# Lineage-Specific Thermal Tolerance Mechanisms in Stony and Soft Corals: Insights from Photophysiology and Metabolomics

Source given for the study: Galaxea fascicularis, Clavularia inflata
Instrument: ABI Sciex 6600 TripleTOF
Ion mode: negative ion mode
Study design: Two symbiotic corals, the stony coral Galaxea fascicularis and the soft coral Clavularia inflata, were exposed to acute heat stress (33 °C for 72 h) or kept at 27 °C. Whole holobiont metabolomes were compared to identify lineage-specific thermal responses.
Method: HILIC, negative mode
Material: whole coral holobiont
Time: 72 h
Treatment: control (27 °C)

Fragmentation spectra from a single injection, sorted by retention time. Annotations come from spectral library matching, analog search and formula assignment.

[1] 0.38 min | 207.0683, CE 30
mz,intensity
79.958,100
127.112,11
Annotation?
Ion C8H15O4S-, likely [M-H]- of C8H16O4S; structure open.
Annotated peaks: 127.112 C8H15O-

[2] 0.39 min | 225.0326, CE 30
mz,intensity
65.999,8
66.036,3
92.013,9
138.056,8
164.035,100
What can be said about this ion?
Ion formula probably C9H9N2O3S-.
Annotated peaks: 164.035 C8H6NO3-; 138.056 C7H8NO2-; 65.999 C3NO-
Chance of each structure for C9H10N2O3S [M-H]-: N-(2-amino-2-sulfanylideneethyl)-2,6-dihydroxybenzamide, NC(=S)CNC(=O)c1c(O)cccc1O (0.07); N-(2-amino-2-sulfanylideneethyl)-2,5-dihydroxybenzamide, NC(=S)CNC(=O)c1cc(O)ccc1O (0.04); other (0.89)

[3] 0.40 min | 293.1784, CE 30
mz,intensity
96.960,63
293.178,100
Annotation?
Ion C14H29O4S-, likely [M-H]- of C14H30O4S; structure open. Class: Organic sulfuric acids and derivatives.
Annotated peaks: 293.178 C14H29O4S- (precursor); 96.960 HO4S-
Chance of each structure for C14H30O4S [M-H]-: Myristyl sulfate, CCCCCCCCCCCCCCOS(=O)(=O)O (0.30); sodium-tetradecyl-sulfate, CCCCC(CC)CCC(CC(C)C)OS(=O)(=O)O (0.14); other (0.56)

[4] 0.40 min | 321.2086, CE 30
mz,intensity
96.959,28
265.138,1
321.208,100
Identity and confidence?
Ion C16H33O4S-, likely [M-H]- of C16H34O4S; structure open. Class: Organic sulfuric acids and derivatives.
Annotated peaks: 321.208 C16H33O4S- (precursor); 96.959 HO4S-
Chance of each structure for C16H34O4S [M-H]-: Hexadecyl sulfate, CCCCCCCCCCCCCCCCOS(=O)(=O)O (0.42); 2-hexyldecyl hydrogen sulfate, CCCCCCCCC(CCCCCC)COS(=O)(=O)O (0.08); hexadecan-2-yl hydrogen sulfate, CCCCCCCCCCCCCCC(C)OS(=O)(=O)O (0.07); 7-methylpentadecyl hydrogen sulfate, CCCCCCCCC(C)CCCCCCOS(=O)(=O)O (0.06); hexadecan-8-yl hydrogen sulfate, CCCCCCCCC(CCCCCCC)OS(=O)(=O)O (0.04); other (0.33)

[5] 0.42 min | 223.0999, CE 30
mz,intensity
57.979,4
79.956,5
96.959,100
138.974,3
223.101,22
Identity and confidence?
Ion C9H19O4S-, likely [M-H]- of C9H20O4S; structure open. Class: Organic sulfuric acids and derivatives.
Annotated peaks: 223.101 C9H19O4S- (precursor); 96.959 HO4S-
Chance of each structure for C9H20O4S [M-H]-: Monononyl sulfate, CCCCCCCCCOS(=O)(=O)O (0.11); 7-methyloctyl hydrogen sulfate, CC(C)CCCCCCOS(=O)(=O)O (0.03); 3-methyloctyl hydrogen sulfate, CCCCCC(C)CCOS(=O)(=O)O (0.03); other (0.83)

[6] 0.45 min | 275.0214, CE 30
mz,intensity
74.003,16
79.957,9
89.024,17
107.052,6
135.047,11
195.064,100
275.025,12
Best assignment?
Ion C10H11O7S-, likely [M-H]- of C10H12O7S; structure open.
Annotated peaks: 275.025 C10H11O7S- (precursor); 195.064 C10H11O4-; 89.024 C3H5O3-
Chance of each structure for C10H12O7S [M-H]-: COC(=O)C(O)Cc1ccc(OS(=O)(=O)O)cc1 (in silico) (0.16); other (0.84)

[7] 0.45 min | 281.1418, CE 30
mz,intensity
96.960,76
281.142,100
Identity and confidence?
Ion C12H25O5S-, likely [M-H]- of C12H26O5S; structure open. Class: Organic sulfuric acids and derivatives.
Annotated peaks: 281.142 C12H25O5S- (precursor); 96.960 HO4S-
Chance of each structure for C12H26O5S [M-H]-: 12-hydroxydodecyl hydrogen sulfate, O=S(=O)(O)OCCCCCCCCCCCCO (0.12); 2-hydroxydodecyl hydrogen sulfate, CCCCCCCCCCC(O)COS(=O)(=O)O (0.06); other (0.82)

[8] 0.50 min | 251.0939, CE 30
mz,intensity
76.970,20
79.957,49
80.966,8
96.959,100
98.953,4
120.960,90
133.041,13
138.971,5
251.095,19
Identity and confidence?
Ion C10H19O5S-, likely [M-H]- of C10H20O5S; structure open. Class: Organic sulfonic acids and derivatives.
Annotated peaks: 251.095 C10H19O5S- (precursor); 138.971 C2H3O5S-; 120.960 C2HO4S-; 96.959 HO4S-; 80.966 HO3S-; 76.970 CHO2S-
Chance of each structure for C10H20O5S [M-H]-: 2-octoxy-2-oxoethanesulfonic acid, CCCCCCCCOC(=O)CS(=O)(=O)O (0.47); 2-(6-methylheptoxy)-2-oxoethanesulfonic acid, CC(C)CCCCCOC(=O)CS(=O)(=O)O (0.06); CCCCC(CC)COC(=O)CS(=O)(=O)O (in silico) (0.05); other (0.42)

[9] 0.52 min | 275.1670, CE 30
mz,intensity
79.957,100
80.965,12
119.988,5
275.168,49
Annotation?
Ion C14H27O3S-, likely [M-H]- of C14H28O3S; structure open. Class: Organic sulfonic acids and derivatives.
Annotated peaks: 275.168 C14H27O3S- (precursor); 80.965 HO3S-
Chance of each structure for C14H28O3S [M-H]-: tetradec-1-ene-1-sulfonic acid, CCCCCCCCCCCCC=CS(=O)(=O)O (0.44); other (0.56)

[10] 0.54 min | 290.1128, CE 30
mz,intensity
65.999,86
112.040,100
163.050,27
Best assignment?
Ion formula probably C14H16N3O4-.
Annotated peaks: 163.050 C8H7N2O2-; 112.040 C5H6NO2-; 65.999 C3NO-

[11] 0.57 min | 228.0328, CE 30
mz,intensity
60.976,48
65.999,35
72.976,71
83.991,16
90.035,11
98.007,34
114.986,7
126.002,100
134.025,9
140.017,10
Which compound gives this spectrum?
Ion C9H10NO4S-, likely [M-H]- of C9H11NO4S; structure open.
Annotated peaks: 140.017 C6H6NOS-; 134.025 C7H4NO2-; 126.002 C5H4NOS-; 114.986 C4H3O2S-; 98.007 C4H4NS-; 90.035 C6H4N-; 83.991 C3H2NS-; 72.976 C2HOS-; 65.999 C3NO-; 60.976 CHOS-

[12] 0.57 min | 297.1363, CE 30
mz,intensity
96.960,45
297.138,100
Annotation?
Ion C12H25O6S-, likely [M-H]- of C12H26O6S; structure open. Class: Organic sulfuric acids and derivatives.
Annotated peaks: 297.138 C12H25O6S- (precursor); 96.960 HO4S-

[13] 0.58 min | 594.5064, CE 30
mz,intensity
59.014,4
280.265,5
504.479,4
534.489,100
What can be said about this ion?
Ion formula C36H68NO5-; adduct and structure open.
Annotated peaks: 534.489 C34H64NO3-; 280.265 C18H34NO-

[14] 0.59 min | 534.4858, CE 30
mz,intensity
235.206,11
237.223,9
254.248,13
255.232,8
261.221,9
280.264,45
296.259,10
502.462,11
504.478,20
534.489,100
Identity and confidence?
Ion formula C34H64NO3-; adduct and structure open. Class: Sphingolipids. Co-elutes with 13, which gives this ion as a fragment: possibly formed in the source.
Annotated peaks: 534.489 C34H64NO3- (precursor); 504.478 C33H62NO2-; 502.462 C33H60NO2-; 296.259 C18H34NO2-; 280.264 C18H34NO-; 261.221 C18H29O-; 255.232 C16H31O2-; 254.248 C16H32NO-; 237.223 C16H29O-; 235.206 C16H27O-

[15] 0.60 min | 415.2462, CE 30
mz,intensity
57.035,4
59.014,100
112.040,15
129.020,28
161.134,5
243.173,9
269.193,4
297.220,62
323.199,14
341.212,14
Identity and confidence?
Ion formula C25H35O5-; adduct and structure open.
Annotated peaks: 341.212 C22H29O3-; 323.199 C22H27O2-; 297.220 C21H29O-; 243.173 C17H23O-; 161.134 C12H17-; 129.020 C5H5O4-; 59.014 C2H3O2-; 57.035 C3H5O-

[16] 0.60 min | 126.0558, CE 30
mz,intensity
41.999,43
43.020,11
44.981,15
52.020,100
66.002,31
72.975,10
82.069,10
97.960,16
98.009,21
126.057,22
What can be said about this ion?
Ion formula C6H8NO2-; adduct and structure open.
Annotated peaks: 126.057 C6H8NO2- (precursor); 52.020 C3H2N-; 43.020 C2H3O-; 41.999 CNO-

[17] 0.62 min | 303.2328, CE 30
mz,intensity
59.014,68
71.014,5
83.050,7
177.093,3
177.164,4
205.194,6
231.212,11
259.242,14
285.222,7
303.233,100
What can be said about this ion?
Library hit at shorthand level: FA 20:4 | C20H32O2 | [M-H]-. Class: fatty acid.
Annotated peaks: 303.233 C20H31O2- (precursor); 285.222 C20H29O-; 259.242 C19H31-; 231.212 C17H27-; 205.194 C15H25-; 177.164 C13H21-; 177.093 C11H13O2-; 83.050 C5H7O-; 71.014 C3H3O2-; 59.014 C2H3O2-

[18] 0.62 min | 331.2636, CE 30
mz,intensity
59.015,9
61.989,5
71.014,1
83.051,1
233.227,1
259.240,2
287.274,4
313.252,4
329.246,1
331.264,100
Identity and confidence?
Ion formula C22H35O2-; adduct and structure open. Class: Fatty Acyls.
Annotated peaks: 331.264 C22H35O2- (precursor); 313.252 C22H33O-; 287.274 C21H35-; 259.240 C19H31-; 233.227 C17H29-; 83.051 C5H7O-; 71.014 C3H3O2-; 59.015 C2H3O2-

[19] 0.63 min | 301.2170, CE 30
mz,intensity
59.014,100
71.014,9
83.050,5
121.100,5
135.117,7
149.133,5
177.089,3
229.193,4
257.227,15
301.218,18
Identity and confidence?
Ion formula C20H29O2-; adduct and structure open. Class: Fatty Acyls. May be an in-source fragment.
Annotated peaks: 301.218 C20H29O2- (precursor); 257.227 C19H29-; 229.193 C17H25-; 149.133 C11H17-; 135.117 C10H15-; 121.100 C9H13-; 83.050 C5H7O-; 71.014 C3H3O2-; 59.014 C2H3O2-

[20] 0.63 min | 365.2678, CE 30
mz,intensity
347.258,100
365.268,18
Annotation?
Ion C22H37O4-, likely [M-H]- of C22H38O4; structure open. Class: Fatty Acyls.
Annotated peaks: 365.268 C22H37O4- (precursor); 347.258 C22H35O3-

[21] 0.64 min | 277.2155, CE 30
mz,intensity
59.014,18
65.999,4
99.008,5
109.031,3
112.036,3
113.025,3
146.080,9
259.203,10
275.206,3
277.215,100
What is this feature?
Ion C18H29O2-, likely [M-H]- of C18H30O2; structure open.
Annotated peaks: 277.215 C18H29O2- (precursor); 259.203 C18H27O-; 59.014 C2H3O2-

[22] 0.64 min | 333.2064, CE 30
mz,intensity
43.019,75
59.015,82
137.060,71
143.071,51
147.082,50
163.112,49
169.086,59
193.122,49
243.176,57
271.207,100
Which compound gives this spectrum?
Ion formula C20H29O4-; adduct and structure open.
Annotated peaks: 271.207 C19H27O-; 243.176 C17H23O-; 193.122 C12H17O2-; 169.086 C9H13O3-; 163.112 C11H15O-; 147.082 C10H11O-; 143.071 C7H11O3-; 137.060 C8H9O2-; 59.015 C2H3O2-; 43.019 C2H3O-

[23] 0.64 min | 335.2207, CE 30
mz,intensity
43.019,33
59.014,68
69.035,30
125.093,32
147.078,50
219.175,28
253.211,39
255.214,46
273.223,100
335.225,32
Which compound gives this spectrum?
Ion formula C20H31O4-; adduct and structure open. Class: Fatty Acyls.
Annotated peaks: 335.225 C20H31O4- (precursor); 273.223 C19H29O-; 255.214 C19H27-; 219.175 C15H23O-; 69.035 C4H5O-; 59.014 C2H3O2-; 43.019 C2H3O-

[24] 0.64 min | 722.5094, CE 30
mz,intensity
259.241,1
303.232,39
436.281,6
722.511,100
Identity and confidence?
Ion C41H73NO7P-, likely [M-H]- of C41H74NO7P; structure open. Class: Glycerophospholipids.
Annotated peaks: 722.511 C41H73NO7P- (precursor); 436.281 C21H43NO6P-; 303.232 C20H31O2-

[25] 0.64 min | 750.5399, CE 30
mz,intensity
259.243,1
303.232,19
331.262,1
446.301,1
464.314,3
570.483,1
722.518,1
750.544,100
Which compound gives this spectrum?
Ion C43H77NO7P-, likely [M-H]- of C43H78NO7P; structure open. Class: Glycerophospholipids.
Annotated peaks: 750.544 C43H77NO7P- (precursor); 722.518 C41H73NO7P-; 464.314 C23H47NO6P-; 331.262 C22H35O2-; 303.232 C20H31O2-

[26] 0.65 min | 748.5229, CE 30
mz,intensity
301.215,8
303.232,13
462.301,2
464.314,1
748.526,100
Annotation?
Ion C43H75NO7P-, likely [M-H]- of C43H76NO7P; structure open. Class: Glycerophospholipids.
Annotated peaks: 748.526 C43H75NO7P- (precursor); 464.314 C23H47NO6P-; 462.301 C23H45NO6P-; 303.232 C20H31O2-; 301.215 C20H29O2-

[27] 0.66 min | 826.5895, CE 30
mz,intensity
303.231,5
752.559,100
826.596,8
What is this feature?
Ion C46H85NO9P-, likely [M+CH3COO]- of C44H82NO7P; structure open. Class: Glycerophospholipids.
Annotated peaks: 826.596 C46H85NO9P- (precursor); 303.231 C20H31O2-

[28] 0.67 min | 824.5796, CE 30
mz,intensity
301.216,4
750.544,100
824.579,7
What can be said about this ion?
Ion formula C46H83NO9P-; adduct and structure open. Class: Glycerophospholipids.

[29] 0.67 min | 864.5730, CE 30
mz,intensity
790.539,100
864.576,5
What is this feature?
Ion formula C48H83NO10P-; adduct and structure open. Class: Glycerophospholipids.

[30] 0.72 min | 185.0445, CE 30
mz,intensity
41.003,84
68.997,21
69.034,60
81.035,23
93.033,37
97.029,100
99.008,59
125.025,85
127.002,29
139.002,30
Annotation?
Ion formula C8H9O5-; adduct and structure open. Class: Organooxygen compounds.
Annotated peaks: 127.002 C5H3O4-; 125.025 C6H5O3-; 99.008 C4H3O3-; 97.029 C5H5O2-; 93.033 C6H5O-; 81.035 C5H5O-; 69.034 C4H5O-; 68.997 C3HO2-; 41.003 C2HO-
